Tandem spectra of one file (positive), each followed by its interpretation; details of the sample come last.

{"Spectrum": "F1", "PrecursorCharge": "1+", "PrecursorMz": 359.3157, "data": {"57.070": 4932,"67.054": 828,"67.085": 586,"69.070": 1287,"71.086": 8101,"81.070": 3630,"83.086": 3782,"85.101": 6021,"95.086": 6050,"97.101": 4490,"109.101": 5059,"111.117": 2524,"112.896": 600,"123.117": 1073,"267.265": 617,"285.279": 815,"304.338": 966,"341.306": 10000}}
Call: [M+H]+ of MG 18:0, C21H42O4; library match, given at the level the spectrum supports. Compound class: monoacylglycerol. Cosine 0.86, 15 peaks. Observed at 7.4 min.
Peaks:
- 341.306 = C21H41O3+ loss of H2O
- 285.279 = C18H37O2+ loss of C3H6O2
- 123.117 = C9H15+
- 111.117 = C8H15+
- 109.101 = C8H13+
- 97.101 = C7H13+
- 95.086 = C7H11+
- 85.101 = C6H13+
- 83.086 = C6H11+
- 81.070 = C6H9+
- 71.086 = C5H11+
- 69.070 = C5H9+
- 67.054 = C5H7+
- 57.070 = C4H9+

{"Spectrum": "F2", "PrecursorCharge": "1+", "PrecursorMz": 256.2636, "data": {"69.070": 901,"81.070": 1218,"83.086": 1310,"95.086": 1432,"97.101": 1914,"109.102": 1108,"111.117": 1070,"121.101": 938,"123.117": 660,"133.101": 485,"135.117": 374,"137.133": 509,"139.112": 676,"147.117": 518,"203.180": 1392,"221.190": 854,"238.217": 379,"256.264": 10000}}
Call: The ion is C16H34NO+. Observed at 7.2 min.
Peaks:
- 256.264 = precursor
- 139.112 = C9H15O+
- 137.133 = C10H17+
- 135.117 = C10H15+
- 123.117 = C9H15+
- 121.101 = C9H13+
- 111.117 = C8H15+
- 109.102 = C8H13+
- 97.101 = C7H13+
- 95.086 = C7H11+
- 83.086 = C6H11+
- 81.070 = C6H9+
- 69.070 = C5H9+

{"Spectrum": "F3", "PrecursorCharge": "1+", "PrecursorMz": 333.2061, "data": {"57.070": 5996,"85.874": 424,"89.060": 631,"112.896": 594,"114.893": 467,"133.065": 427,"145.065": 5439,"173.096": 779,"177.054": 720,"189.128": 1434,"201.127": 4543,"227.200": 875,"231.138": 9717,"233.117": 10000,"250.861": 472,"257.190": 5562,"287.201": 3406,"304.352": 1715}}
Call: The ion is C20H29O4+. Observed at 7.4 min.
Peaks:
- 287.201 = C19H27O2+ loss of CH2O2
- 257.190 = C18H25O+ loss of C2H4O3
- 233.117 = C14H17O3+
- 231.138 = C15H19O2+
- 201.127 = C14H17O+
- 189.128 = C13H17O+
- 177.054 = C10H9O3+
- 173.096 = C12H13O+
- 145.065 = C10H9O+
- 133.065 = C9H9O+
- 57.070 = C4H9+

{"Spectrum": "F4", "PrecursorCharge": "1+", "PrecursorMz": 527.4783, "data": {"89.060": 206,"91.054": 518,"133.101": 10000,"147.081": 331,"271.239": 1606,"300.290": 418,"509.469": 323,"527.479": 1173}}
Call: Tentative composition C31H63N2O4+. Observed at 7.2 min.
Peaks:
- 527.479 = precursor
- 300.290 = C18H38NO2+
- 271.239 = C15H31N2O2+
- 133.101 = C10H13+
- 91.054 = C7H7+

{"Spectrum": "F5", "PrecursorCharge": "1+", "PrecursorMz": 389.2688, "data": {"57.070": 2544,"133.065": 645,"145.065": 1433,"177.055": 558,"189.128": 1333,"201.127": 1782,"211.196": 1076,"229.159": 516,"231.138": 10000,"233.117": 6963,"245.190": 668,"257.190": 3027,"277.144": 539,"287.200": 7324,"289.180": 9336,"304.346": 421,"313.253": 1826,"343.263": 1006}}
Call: The ion is C24H37O4+. Observed at 7.4 min.
Peaks:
- 343.263 = C23H35O2+ loss of CH2O2
- 313.253 = C22H33O+ loss of C2H4O3
- 289.180 = C18H25O3+
- 287.200 = C19H27O2+
- 277.144 = C16H21O4+
- 257.190 = C18H25O+
- 245.190 = C17H25O+
- 233.117 = C14H17O3+
- 231.138 = C15H19O2+
- 229.159 = C16H21O+
- 201.127 = C14H17O+
- 189.128 = C13H17O+
- 177.055 = C10H9O3+
- 145.065 = C10H9O+
- 133.065 = C9H9O+
- 57.070 = C4H9+

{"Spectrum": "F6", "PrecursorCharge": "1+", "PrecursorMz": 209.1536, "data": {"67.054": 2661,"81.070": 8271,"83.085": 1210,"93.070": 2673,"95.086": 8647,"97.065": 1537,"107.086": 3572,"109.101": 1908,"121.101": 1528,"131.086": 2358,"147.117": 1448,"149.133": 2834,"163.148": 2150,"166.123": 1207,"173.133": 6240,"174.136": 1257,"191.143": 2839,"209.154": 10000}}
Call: The ion is C13H21O2+. Observed at 7.2 min.
Peaks:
- 209.154 = precursor
- 191.143 = C13H19O+ loss of H2O
- 173.133 = C13H17+ loss of 2 H2O
- 163.148 = C12H19+ loss of CH2O2
- 149.133 = C11H17+ loss of C2H4O2
- 147.117 = C11H15+ loss of C2H6O2
- 131.086 = C10H11+ loss of C3H10O2
- 121.101 = C9H13+ loss of C4H8O2
- 109.101 = C8H13+
- 107.086 = C8H11+
- 97.065 = C6H9O+
- 95.086 = C7H11+
- 93.070 = C7H9+
- 83.085 = C6H11+
- 81.070 = C6H9+
- 67.054 = C5H7+

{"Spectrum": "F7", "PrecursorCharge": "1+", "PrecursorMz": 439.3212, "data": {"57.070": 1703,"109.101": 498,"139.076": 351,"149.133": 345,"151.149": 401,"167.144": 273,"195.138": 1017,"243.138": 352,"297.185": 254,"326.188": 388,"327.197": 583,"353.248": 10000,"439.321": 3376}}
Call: The ion is C29H43O3+. Observed at 7.1 min.
Peaks:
- 439.321 = precursor
- 353.248 = C24H33O2+ loss of C5H10O
- 327.197 = C21H27O3+
- 195.138 = C12H19O2+
- 151.149 = C11H19+
- 109.101 = C8H13+
- 57.070 = C4H9+

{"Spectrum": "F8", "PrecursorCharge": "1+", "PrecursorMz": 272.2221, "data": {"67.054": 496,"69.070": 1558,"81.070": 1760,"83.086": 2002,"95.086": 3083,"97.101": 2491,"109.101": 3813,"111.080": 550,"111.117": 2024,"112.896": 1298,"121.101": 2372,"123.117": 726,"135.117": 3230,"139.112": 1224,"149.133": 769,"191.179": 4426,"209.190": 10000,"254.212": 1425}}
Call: The ion is C15H30NO3+. Observed at 7.4 min.
Peaks:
- 254.212 = C15H28NO2+ loss of H2O
- 209.190 = C14H25O+ loss of CH5NO2
- 191.179 = C14H23+ loss of CH7NO3
- 149.133 = C11H17+
- 139.112 = C9H15O+
- 135.117 = C10H15+
- 123.117 = C9H15+
- 121.101 = C9H13+
- 111.117 = C8H15+
- 111.080 = C7H11O+
- 109.101 = C8H13+
- 97.101 = C7H13+
- 95.086 = C7H11+
- 83.086 = C6H11+
- 81.070 = C6H9+
- 69.070 = C5H9+
- 67.054 = C5H7+

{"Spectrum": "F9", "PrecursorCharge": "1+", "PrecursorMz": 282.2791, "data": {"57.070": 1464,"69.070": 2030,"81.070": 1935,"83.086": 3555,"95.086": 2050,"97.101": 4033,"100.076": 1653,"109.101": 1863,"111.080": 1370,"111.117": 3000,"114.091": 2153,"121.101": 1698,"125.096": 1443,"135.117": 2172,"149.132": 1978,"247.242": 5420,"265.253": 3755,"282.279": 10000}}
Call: The ion is C18H36NO+. Likely class: Fatty Acyls. Observed at 7.1 min.
Peaks:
- 282.279 = precursor
- 265.253 = C18H33O+ loss of NH3
- 247.242 = C18H31+ loss of H2O + NH3
- 149.132 = C11H17+
- 135.117 = C10H15+
- 125.096 = C8H13O+
- 121.101 = C9H13+
- 114.091 = C6H12NO+
- 111.117 = C8H15+
- 111.080 = C7H11O+
- 109.101 = C8H13+
- 100.076 = C5H10NO+
- 97.101 = C7H13+
- 95.086 = C7H11+
- 83.086 = C6H11+
- 81.070 = C6H9+
- 69.070 = C5H9+
- 57.070 = C4H9+

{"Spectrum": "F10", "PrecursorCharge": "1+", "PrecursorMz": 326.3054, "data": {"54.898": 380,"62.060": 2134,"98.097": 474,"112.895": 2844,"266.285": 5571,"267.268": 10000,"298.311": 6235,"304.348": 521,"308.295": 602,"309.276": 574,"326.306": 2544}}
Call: C20H40NO2+; most likely C20H39NO2 as [M+H]+. No structure assigned. Observed at 7.0 min.
Peaks:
- 326.306 = precursor
- 308.295 = C20H38NO+ loss of H2O
- 298.311 = C19H40NO+ loss of CO
- 267.268 = C18H35O+ loss of C2H5NO
- 266.285 = C18H36N+ loss of C2H4O2
- 98.097 = C6H12N+
- 62.060 = C2H8NO+

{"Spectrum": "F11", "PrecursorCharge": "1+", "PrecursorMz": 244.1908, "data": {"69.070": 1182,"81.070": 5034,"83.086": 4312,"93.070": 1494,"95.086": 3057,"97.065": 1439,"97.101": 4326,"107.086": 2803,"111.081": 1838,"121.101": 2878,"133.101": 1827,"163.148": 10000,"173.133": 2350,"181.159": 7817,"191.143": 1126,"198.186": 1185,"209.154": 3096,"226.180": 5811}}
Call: The ion is C13H26NO3+. Likely class: Fatty Acyls. Observed at 7.2 min.
Peaks:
- 226.180 = C13H24NO2+ loss of H2O
- 209.154 = C13H21O2+ loss of H2O + NH3
- 198.186 = C12H24NO+ loss of CH2O2
- 191.143 = C13H19O+ loss of 2 H2O + NH3
- 181.159 = C12H21O+ loss of CH5NO2
- 173.133 = C13H17+ loss of H9NO3
- 163.148 = C12H19+ loss of CH7NO3
- 133.101 = C10H13+
- 121.101 = C9H13+
- 111.081 = C7H11O+
- 107.086 = C8H11+
- 97.101 = C7H13+
- 97.065 = C6H9O+
- 95.086 = C7H11+
- 93.070 = C7H9+
- 83.086 = C6H11+
- 81.070 = C6H9+
- 69.070 = C5H9+

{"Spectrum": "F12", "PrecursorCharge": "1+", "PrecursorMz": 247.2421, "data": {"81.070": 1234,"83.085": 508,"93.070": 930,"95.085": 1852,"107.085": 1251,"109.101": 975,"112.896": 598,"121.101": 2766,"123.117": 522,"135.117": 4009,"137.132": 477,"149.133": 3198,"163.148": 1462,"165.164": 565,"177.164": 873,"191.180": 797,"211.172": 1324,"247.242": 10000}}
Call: The ion is C18H31+. Possibly formed in the source. Observed at 7.1 min.
Peaks:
- 247.242 = precursor
- 191.180 = C14H23+ loss of C4H8
- 177.164 = C13H21+ loss of C5H10
- 165.164 = C12H21+ loss of C6H10
- 163.148 = C12H19+ loss of C6H12
- 149.133 = C11H17+ loss of C7H14
- 137.132 = C10H17+
- 135.117 = C10H15+
- 123.117 = C9H15+
- 121.101 = C9H13+
- 109.101 = C8H13+
- 107.085 = C8H11+
- 95.085 = C7H11+
- 93.070 = C7H9+
- 83.085 = C6H11+
- 81.070 = C6H9+

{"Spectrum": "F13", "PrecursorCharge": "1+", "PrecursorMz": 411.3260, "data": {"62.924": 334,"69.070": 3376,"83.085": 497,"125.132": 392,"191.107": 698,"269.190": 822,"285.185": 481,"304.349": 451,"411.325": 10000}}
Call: The ion is C28H43O2+. Observed at 7.4 min.
Peaks:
- 411.325 = precursor
- 285.185 = C19H25O2+
- 269.190 = C19H25O+
- 191.107 = C12H15O2+
- 125.132 = C9H17+
- 83.085 = C6H11+
- 69.070 = C5H9+

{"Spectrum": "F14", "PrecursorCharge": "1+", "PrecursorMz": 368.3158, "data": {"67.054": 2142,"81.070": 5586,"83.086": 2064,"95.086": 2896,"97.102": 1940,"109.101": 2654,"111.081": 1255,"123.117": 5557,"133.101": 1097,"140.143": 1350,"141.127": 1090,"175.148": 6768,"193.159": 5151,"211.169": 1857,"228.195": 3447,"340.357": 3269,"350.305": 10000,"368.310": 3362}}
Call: The ion is C22H42NO3+. Observed at 7.2 min.
Peaks:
- 350.305 = C22H40NO2+ loss of H2O
- 228.195 = C13H26NO2+
- 211.169 = C13H23O2+
- 193.159 = C13H21O+
- 175.148 = C13H19+
- 141.127 = C9H17O+
- 140.143 = C9H18N+
- 133.101 = C10H13+
- 123.117 = C9H15+
- 111.081 = C7H11O+
- 109.101 = C8H13+
- 97.102 = C7H13+
- 95.086 = C7H11+
- 83.086 = C6H11+
- 81.070 = C6H9+
- 67.054 = C5H7+

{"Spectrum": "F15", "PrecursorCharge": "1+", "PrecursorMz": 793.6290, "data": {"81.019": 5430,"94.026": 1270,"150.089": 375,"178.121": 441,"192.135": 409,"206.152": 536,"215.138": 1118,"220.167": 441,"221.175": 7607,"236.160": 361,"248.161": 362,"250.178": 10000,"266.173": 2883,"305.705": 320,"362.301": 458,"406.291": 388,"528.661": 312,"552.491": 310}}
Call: Unassigned. Observed at 7.2 min.

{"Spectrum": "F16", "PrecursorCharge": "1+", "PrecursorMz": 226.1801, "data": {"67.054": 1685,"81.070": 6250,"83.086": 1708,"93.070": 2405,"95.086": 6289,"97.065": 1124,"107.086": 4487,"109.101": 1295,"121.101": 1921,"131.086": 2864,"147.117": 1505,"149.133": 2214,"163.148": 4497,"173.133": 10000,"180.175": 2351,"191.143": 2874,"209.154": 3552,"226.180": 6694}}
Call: The ion is C13H24NO2+. Observed at 7.1 min.
Peaks:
- 226.180 = precursor
- 209.154 = C13H21O2+ loss of NH3
- 191.143 = C13H19O+ loss of H2O + NH3
- 180.175 = C12H22N+ loss of CH2O2
- 173.133 = C13H17+ loss of 2 H2O + NH3
- 163.148 = C12H19+ loss of CH5NO2
- 149.133 = C11H17+ loss of C2H7NO2
- 147.117 = C11H15+ loss of C2H9NO2
- 131.086 = C10H11+ loss of C3H13NO2
- 121.101 = C9H13+
- 109.101 = C8H13+
- 107.086 = C8H11+
- 97.065 = C6H9O+
- 95.086 = C7H11+
- 93.070 = C7H9+
- 83.086 = C6H11+
- 81.070 = C6H9+
- 67.054 = C5H7+

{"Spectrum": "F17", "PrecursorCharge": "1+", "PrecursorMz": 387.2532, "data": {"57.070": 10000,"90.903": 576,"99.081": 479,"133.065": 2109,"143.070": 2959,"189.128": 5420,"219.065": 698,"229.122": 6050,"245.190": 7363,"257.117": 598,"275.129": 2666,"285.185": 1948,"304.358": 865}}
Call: Tentative composition C24H35O4+. Observed at 7.3 min.
Peaks:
- 285.185 = C19H25O2+
- 275.129 = C16H19O4+
- 257.117 = C16H17O3+
- 245.190 = C17H25O+
- 229.122 = C15H17O2+
- 219.065 = C12H11O4+
- 189.128 = C13H17O+
- 143.070 = C7H11O3+
- 133.065 = C9H9O+
- 99.081 = C6H11O+
- 57.070 = C4H9+

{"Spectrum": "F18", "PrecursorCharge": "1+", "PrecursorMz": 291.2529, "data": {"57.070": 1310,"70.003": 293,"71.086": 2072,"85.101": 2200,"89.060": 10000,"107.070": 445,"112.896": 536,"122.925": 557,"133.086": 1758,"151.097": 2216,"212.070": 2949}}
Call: C16H35O4+; most likely C16H34O4 as [M+H]+. No structure assigned. Observed at 7.1 min.
Ranked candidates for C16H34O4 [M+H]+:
- 2-[2-(2-decoxyethoxy)ethoxy]ethanol, CCCCCCCCCCOCCOCCOCCO, p=0.30
- 2-[2-[2-(8-methylnonoxy)ethoxy]ethoxy]ethanol, CC(C)CCCCCCCOCCOCCOCCO, p=0.16
- 2-[2-[2-(7-methylnonoxy)ethoxy]ethoxy]ethanol, CCC(C)CCCCCCOCCOCCOCCO, p=0.06
- 2-[2-[2-(3-methylnonoxy)ethoxy]ethoxy]ethanol, CCCCCCC(C)CCOCCOCCOCCO, p=0.06
- none of these, p=0.42
Peaks:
- 151.097 = C6H15O4+
- 107.070 = C4H11O3+
- 85.101 = C6H13+
- 71.086 = C5H11+
- 57.070 = C4H9+

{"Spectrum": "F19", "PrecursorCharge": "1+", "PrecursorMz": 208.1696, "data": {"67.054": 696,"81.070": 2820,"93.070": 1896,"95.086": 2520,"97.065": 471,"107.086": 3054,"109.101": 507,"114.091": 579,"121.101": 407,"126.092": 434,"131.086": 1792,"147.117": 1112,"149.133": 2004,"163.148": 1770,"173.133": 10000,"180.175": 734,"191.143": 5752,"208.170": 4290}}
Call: The ion is C13H22NO+. Observed at 7.2 min.
Peaks:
- 208.170 = precursor
- 191.143 = C13H19O+ loss of NH3
- 180.175 = C12H22N+ loss of CO
- 173.133 = C13H17+ loss of H2O + NH3
- 163.148 = C12H19+ loss of CH3NO
- 149.133 = C11H17+ loss of C2H5NO
- 147.117 = C11H15+ loss of C2H7NO
- 131.086 = C10H11+ loss of C3H11NO
- 126.092 = C7H12NO+ loss of C6H10
- 121.101 = C9H13+ loss of C4H9NO
- 114.091 = C6H12NO+ loss of C7H10
- 109.101 = C8H13+ loss of C5H9NO
- 107.086 = C8H11+
- 97.065 = C6H9O+
- 95.086 = C7H11+
- 93.070 = C7H9+
- 81.070 = C6H9+
- 67.054 = C5H7+

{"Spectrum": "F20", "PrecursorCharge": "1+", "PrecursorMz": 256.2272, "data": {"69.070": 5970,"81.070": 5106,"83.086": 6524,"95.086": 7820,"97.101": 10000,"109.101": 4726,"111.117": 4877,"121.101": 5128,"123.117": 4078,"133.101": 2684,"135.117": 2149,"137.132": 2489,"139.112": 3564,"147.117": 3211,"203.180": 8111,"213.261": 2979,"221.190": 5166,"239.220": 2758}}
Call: The ion is C15H30NO2+. Observed at 7.1 min.
Peaks:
- 221.190 = C15H25O+ loss of H2O + NH3
- 203.180 = C15H23+ loss of 2 H2O + NH3
- 139.112 = C9H15O+
- 137.132 = C10H17+
- 135.117 = C10H15+
- 133.101 = C10H13+
- 123.117 = C9H15+
- 121.101 = C9H13+
- 111.117 = C8H15+
- 109.101 = C8H13+
- 97.101 = C7H13+
- 95.086 = C7H11+
- 83.086 = C6H11+
- 81.070 = C6H9+
- 69.070 = C5H9+

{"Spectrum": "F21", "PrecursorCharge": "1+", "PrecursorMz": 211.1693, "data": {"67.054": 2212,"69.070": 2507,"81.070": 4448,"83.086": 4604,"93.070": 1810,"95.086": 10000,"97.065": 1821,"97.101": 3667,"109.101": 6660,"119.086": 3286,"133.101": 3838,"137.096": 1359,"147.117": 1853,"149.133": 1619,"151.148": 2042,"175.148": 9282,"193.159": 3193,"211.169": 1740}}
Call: The ion is C13H23O2+. Observed at 7.2 min.
Peaks:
- 211.169 = precursor
- 193.159 = C13H21O+ loss of H2O
- 175.148 = C13H19+ loss of 2 H2O
- 151.148 = C11H19+ loss of C2H4O2
- 149.133 = C11H17+ loss of C2H6O2
- 147.117 = C11H15+ loss of C2H8O2
- 137.096 = C9H13O+ loss of C4H10O
- 133.101 = C10H13+ loss of C3H10O2
- 109.101 = C8H13+
- 97.101 = C7H13+
- 97.065 = C6H9O+
- 95.086 = C7H11+
- 93.070 = C7H9+
- 83.086 = C6H11+
- 81.070 = C6H9+
- 69.070 = C5H9+
- 67.054 = C5H7+

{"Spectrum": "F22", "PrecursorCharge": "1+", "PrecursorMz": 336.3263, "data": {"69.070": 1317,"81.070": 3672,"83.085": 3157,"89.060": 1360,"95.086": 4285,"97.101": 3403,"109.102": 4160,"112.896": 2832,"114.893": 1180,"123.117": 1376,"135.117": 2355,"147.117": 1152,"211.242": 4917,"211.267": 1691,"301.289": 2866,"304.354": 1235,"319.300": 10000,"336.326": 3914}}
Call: The ion is C22H42NO+. Observed at 7.4 min.
Peaks:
- 336.326 = precursor
- 319.300 = C22H39O+ loss of NH3
- 301.289 = C22H37+ loss of H2O + NH3
- 211.242 = C15H31+
- 147.117 = C11H15+
- 135.117 = C10H15+
- 123.117 = C9H15+
- 109.102 = C8H13+
- 97.101 = C7H13+
- 95.086 = C7H11+
- 83.085 = C6H11+
- 81.070 = C6H9+
- 69.070 = C5H9+

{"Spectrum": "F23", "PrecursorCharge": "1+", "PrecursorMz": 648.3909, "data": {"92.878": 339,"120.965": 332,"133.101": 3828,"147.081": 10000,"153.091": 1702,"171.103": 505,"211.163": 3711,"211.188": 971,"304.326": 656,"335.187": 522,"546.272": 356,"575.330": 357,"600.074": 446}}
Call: Unassigned. Observed at 7.2 min.

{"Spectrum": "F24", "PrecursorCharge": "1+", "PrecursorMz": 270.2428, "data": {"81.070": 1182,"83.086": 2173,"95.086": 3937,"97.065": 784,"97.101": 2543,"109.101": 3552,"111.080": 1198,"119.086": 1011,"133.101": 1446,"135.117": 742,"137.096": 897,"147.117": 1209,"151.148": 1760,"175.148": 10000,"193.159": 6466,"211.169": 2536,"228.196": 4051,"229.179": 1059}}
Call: The ion is C16H32NO2+. Observed at 7.1 min.
Peaks:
- 228.196 = C13H26NO2+ loss of C3H6
- 211.169 = C13H23O2+ loss of C3H9N
- 193.159 = C13H21O+ loss of C3H11NO
- 175.148 = C13H19+ loss of C3H13NO2
- 151.148 = C11H19+
- 147.117 = C11H15+
- 137.096 = C9H13O+
- 135.117 = C10H15+
- 133.101 = C10H13+
- 119.086 = C9H11+
- 111.080 = C7H11O+
- 109.101 = C8H13+
- 97.101 = C7H13+
- 97.065 = C6H9O+
- 95.086 = C7H11+
- 83.086 = C6H11+
- 81.070 = C6H9+

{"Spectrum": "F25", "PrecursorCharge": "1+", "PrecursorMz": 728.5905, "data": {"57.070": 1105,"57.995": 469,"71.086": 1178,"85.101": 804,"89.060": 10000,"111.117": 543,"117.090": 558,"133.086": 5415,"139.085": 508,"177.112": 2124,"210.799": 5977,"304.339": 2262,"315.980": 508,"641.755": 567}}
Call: C38H82NO11+; most likely C38H78O11 as [M+NH4]+. No structure assigned. Likely class: Organooxygen compounds. Observed at 7.4 min.
Ranked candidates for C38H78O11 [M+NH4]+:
- CCCCCCCCCCCCCCCCCCOCCOCCOCCOCCOCCOCCOCCOCCOCCOCCO, p=0.52
- none of these, p=0.48
Peaks:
- 117.090 = C6H13O2+
- 111.117 = C8H15+
- 85.101 = C6H13+
- 71.086 = C5H11+
- 57.070 = C4H9+

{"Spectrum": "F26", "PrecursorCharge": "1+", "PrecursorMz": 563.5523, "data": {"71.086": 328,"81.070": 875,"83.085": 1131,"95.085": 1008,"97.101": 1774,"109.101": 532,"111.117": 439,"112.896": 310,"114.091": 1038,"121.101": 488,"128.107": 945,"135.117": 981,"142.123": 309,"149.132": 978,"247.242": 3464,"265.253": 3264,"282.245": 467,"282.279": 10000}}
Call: The ion is C36H71N2O2+. Likely class: Fatty Acyls. Observed at 7.1 min.
Peaks:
- 282.279 = C18H36NO+
- 265.253 = C18H33O+
- 247.242 = C18H31+
- 149.132 = C11H17+
- 135.117 = C10H15+
- 128.107 = C7H14NO+
- 121.101 = C9H13+
- 114.091 = C6H12NO+
- 111.117 = C8H15+
- 109.101 = C8H13+
- 97.101 = C7H13+
- 95.085 = C7H11+
- 83.085 = C6H11+
- 81.070 = C6H9+

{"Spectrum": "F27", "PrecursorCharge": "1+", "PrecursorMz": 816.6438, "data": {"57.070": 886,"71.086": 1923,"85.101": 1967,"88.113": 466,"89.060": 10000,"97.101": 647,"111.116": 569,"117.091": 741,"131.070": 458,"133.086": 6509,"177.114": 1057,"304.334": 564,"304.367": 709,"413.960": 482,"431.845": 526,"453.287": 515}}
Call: C42H90NO13+; most likely C42H86O13 as [M+NH4]+. No structure assigned. Likely class: Organooxygen compounds. Observed at 7.4 min.
Ranked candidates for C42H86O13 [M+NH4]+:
- CCCCCCCCCCCCCCCCCCOCCOCCOCCOCCOCCOCCOCCOCCOCCOCCOCCOCCO, p=0.49
- none of these, p=0.51
Peaks:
- 133.086 = C6H13O3+
- 131.070 = C6H11O3+
- 117.091 = C6H13O2+
- 111.116 = C8H15+
- 97.101 = C7H13+
- 89.060 = C4H9O2+
- 85.101 = C6H13+
- 71.086 = C5H11+
- 57.070 = C4H9+

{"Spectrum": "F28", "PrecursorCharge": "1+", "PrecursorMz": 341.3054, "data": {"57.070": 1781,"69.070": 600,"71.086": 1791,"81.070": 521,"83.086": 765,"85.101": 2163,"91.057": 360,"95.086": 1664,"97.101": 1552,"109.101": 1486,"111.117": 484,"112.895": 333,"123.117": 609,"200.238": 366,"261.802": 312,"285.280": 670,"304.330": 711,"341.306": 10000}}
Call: The ion is C21H41O3+. Likely class: Glycerolipids. Observed at 7.4 min.
Peaks:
- 341.306 = precursor
- 285.280 = C18H37O2+ loss of C3H4O
- 123.117 = C9H15+
- 111.117 = C8H15+
- 109.101 = C8H13+
- 97.101 = C7H13+
- 95.086 = C7H11+
- 85.101 = C6H13+
- 83.086 = C6H11+
- 81.070 = C6H9+
- 71.086 = C5H11+
- 69.070 = C5H9+
- 57.070 = C4H9+

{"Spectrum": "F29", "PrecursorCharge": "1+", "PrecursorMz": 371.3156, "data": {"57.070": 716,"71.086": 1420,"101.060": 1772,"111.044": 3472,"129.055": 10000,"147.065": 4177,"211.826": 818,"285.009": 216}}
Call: Level 2: Di(2-ethylhexyl) adipate | C22H42O4 | [M+H]+ | CCCCC(CC)COC(=O)CCCCC(=O)OCC(CC)CCCC. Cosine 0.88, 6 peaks. Observed at 7.4 min.
Peaks:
- 147.065 = C6H11O4+
- 129.055 = C6H9O3+
- 111.044 = C6H7O2+
- 101.060 = C5H9O2+
- 71.086 = C5H11+
- 57.070 = C4H9+ from *CCCC

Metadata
Organism or sample type: Komagataella phaffii
Acquired on: Q Exactive HF
Study design: Lipidomics of the yeast Komagataella phaffii was used as a benchmark material to validate lipid class quantification. Six replicate data-dependent runs were acquired with two-dimensional HILIC and reverse-phase LC-MS/MS in positive ion mode. There are no experimental groups to compare.
Preparation in this study: Yeast lipid extract; 2D LC with HILIC (BEH Amide) void volume passed to RP (HSS T3) column; Q Exactive HF, data-dependent MS/MS, positive mode.
This injection: method: 2D HILIC-RP LC-MS/MS, positive mode, Q Exactive HF, data-dependent; material: yeast cells lipid extract
Data set: Komagataella phaffii lipids 2D RP HILIC
